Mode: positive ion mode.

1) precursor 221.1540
**strong** 91.054 [C7H7+] 93.070 [C7H9+] 105.034 [C7H5O+] 105.070 [C8H9+] 119.086 [C9H11+] 133.101 [C10H13+ (C4H8O2 lost)] 161.133 [C12H17+ (C2H4O2 lost)] 175.112 [C12H15O+ (C2H6O lost)] 203.143 [C14H19O+ (H2O lost)] 221.154 [C14H21O2+ precursor]
Result: Ion formula C14H21O2+; adduct and structure open. Estimated probability 1.00. Observed at 2.5 min.

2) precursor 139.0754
**strong** 55.055 [C4H7+ (C4H4O2 lost)] 67.055 [C5H7+ (C3H4O2 lost)] 79.054 [C6H7+ (C2H4O2 lost)] 83.086 [C6H11+ (C2O2 lost)] 93.070 [C7H9+ (CH2O2 lost)] 95.049 [C6H7O+ (C2H4O lost)] 97.065 [C6H9O+ (C2H2O lost)] 111.081 [C7H11O+ (CO lost)] 121.065 [C8H9O+ (H2O lost)] 139.075 [C8H11O2+ precursor]
Result: Ion formula C8H11O2+; adduct and structure open. Estimated probability 1.00. Observed at 2.5 min.

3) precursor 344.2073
**strong** 85.029 [C4H5O2+] 239.128 [C13H19O4+] 344.207 [C17H30NO6+ precursor]
**weak** 60.081 [C3H10N+] 95.086 [C7H11+] 119.086 [C9H11+] 137.096 [C9H13O+] 144.102 [C7H14NO2+] 165.091 [C10H13O2+] 285.133 [C14H21O6+ (C3H9N lost)]
Result: acylcarnitine; CAR 10:2;O2; C17H29NO6; [M+H]+. Observed at 2.6 min.

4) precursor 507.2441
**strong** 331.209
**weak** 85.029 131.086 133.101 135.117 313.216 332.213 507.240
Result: Not annotated. Observed at 2.6 min.

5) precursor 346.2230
**strong** 85.029 [C4H5O2+] 139.112 [C9H15O+] 241.144 [C13H21O4+] 346.223 [C17H32NO6+ precursor]
**weak** 60.081 [C3H10N+] 121.101 [C9H13+] 157.122 [C9H17O2+] 185.117 [C10H17O3+] 203.128 [C10H19O4+] 287.149 [C14H23O6+ (C3H9N lost)]
Result: Fragments are those of a acylcarnitine. Mass fits CAR 10:1;O2, C17H31NO6, as [M+H]+. The places of the oxygens and of any double bond are not determined. Observed at 2.6 min.

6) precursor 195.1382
**strong** 81.070 [C6H9+] 93.070 [C7H9+] 95.086 [C7H11+] 107.086 [C8H11+ (C4H8O2 lost)] 135.117 [C10H15+ (C2H4O2 lost)] 177.128 [C12H17O+ (H2O lost)]
**weak** 79.055 [C6H7+] 149.133 [C11H17+ (CH2O2 lost)] 159.117 [C12H15+ (2 H2O lost)] 195.138 [C12H19O2+ precursor]
Result: Ion formula C12H19O2+; adduct and structure open. Estimated probability 1.00. Observed at 2.6 min.

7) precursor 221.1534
**strong** 58.066 91.054 [C7H7+] 105.034 [C7H5O+] 105.070 [C8H9+] 119.086 [C9H11+] 133.101 [C10H13+ (C4H8O2 lost)] 161.133 [C12H17+ (C2H4O2 lost)] 175.148 [C13H19+ (CH2O2 lost)] 203.143 [C14H19O+ (H2O lost)] 221.154 [C14H21O2+ precursor]
Result: Ion formula C14H21O2+; adduct and structure open. Estimated probability 1.00. Observed at 2.7 min.

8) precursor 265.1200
**strong** 130.050 [C5H8NO3+ (*C(CCC(N)=O)C(=O)O)]
**weak** 83.061 [C4H7N2+] 84.045 [C4H6NO+] 91.054 [C7H7+ benzyl/tropylium] 129.066 [C5H9N2O2+] 136.076 [C8H10NO+ (*NC(=O)Cc1ccccc1)] 147.077 [C5H11N2O3+ (*NC(CCC(N)=O)C(=O)O)] 165.055 205.086 223.097
Result: Level 2: Phenylacetylglutamine | C13H16N2O4 | [M+H]+ | NC(=O)CCC(NC(=O)Cc1ccccc1)C(=O)O. Belongs to Organic acids and derivatives > Carboxylic acids and derivatives. Observed at 2.7 min.

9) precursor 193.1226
**strong** 91.054 [C7H7+] 105.070 [C8H9+ (C4H8O2 lost)] 119.086 [C9H11+ (C3H6O2 lost)] 133.101 [C10H13+ (C2H4O2 lost)] 147.117 [C11H15+ (CH2O2 lost)] 175.112 [C12H15O+ (H2O lost)] 193.123 [C12H17O2+ precursor]
**weak** 85.029 [C4H5O2+] 93.070 [C7H9+] 137.060 [C8H9O2+ (C4H8 lost)]
Result: Ion formula C12H17O2+; adduct and structure open. Estimated probability 1.00. Observed at 2.7 min.

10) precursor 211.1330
**strong** 105.070 [C8H9+] 133.101 [C10H13+ (C2H6O3 lost)] 147.117 [C11H15+ (CH2O2 + H2O lost)] 151.112 [C10H15O+ (C2H4O2 lost)] 175.112 [C12H15O+ (2 H2O lost)] 193.123 [C12H17O2+ (H2O lost)]
**weak** 81.070 [C6H9+] 91.054 [C7H7+] 119.086 [C9H11+ (C3H8O3 lost)] 165.128 [C11H17O+ (CH2O2 lost)]
Result: Ion formula C12H19O3+; adduct and structure open. Estimated probability 1.00. Observed at 2.8 min.

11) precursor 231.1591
**strong** 79.055 [C6H7+] 81.070 [C6H9+] 93.070 [C7H9+] 107.086 [C8H11+] 149.133 [C11H17+ (CH6O4 lost)]
**weak** 67.055 [C5H7+] 69.070 [C5H9+] 71.086 [C5H11+] 99.081 [C6H11O+] 135.117 [C10H15+ (C2H8O4 lost)]
Result: Ion formula C12H23O4+; adduct and structure open. Likely class: Fatty Acyls. Estimated probability 1.00. Observed at 2.8 min.

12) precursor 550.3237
**strong** 62.061 [C2H8NO+] 203.110 320.258 [C20H34NO2+] 338.269 [C20H36NO3+]
**weak** 81.070 [C6H9+] 125.096 [C8H13O+] 220.137 228.160 [C12H22NO3+] 356.280 [C20H38NO4+] 374.290 [C20H40NO5+]
Result: Ion formula C26H48NO11+; adduct and structure open. Estimated probability 0.99. Observed at 2.8 min.

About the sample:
Organism or sample type: Homo sapiens
Instrument: Q Exactive
Study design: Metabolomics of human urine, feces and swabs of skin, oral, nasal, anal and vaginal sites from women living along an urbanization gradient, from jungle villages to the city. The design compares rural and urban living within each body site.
This injection: method: C18 positive ESI, Q Exactive; material: urine; clinical group: healthy; extract: methanol
Project: Amerindians UrbanizationGradient
